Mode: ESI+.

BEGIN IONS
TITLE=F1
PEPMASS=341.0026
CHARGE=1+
70.066 7
81.034 37 C5H5O+
86.097 12
98.985 100 H4O4P+
109.029 70 C6H5O2+
127.039 32 C6H7O3+
207.006 14
225.016 16
243.027 24 C6H12O8P+ (piece *C1C(O)C(O)C(O)C(O)C1OP(=O)(O)O)
322.993 21 C6H13O11P2+ loss of H2O
END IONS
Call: [M+H]+ of Inositol 3,4-bisphosphate (C6H14O12P2); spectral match. O=P(O)(O)OC1C(O)C(O)C(O)C(O)C1OP(=O)(O)O. (Organic oxygen compounds > Organooxygen compounds). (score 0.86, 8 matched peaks). Eluted at 0.4 min.

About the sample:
Acquired on: Q Exactive Plus
Study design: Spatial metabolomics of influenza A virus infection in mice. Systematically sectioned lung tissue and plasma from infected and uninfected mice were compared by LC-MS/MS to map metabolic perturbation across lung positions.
Run type: pooled QC
Method: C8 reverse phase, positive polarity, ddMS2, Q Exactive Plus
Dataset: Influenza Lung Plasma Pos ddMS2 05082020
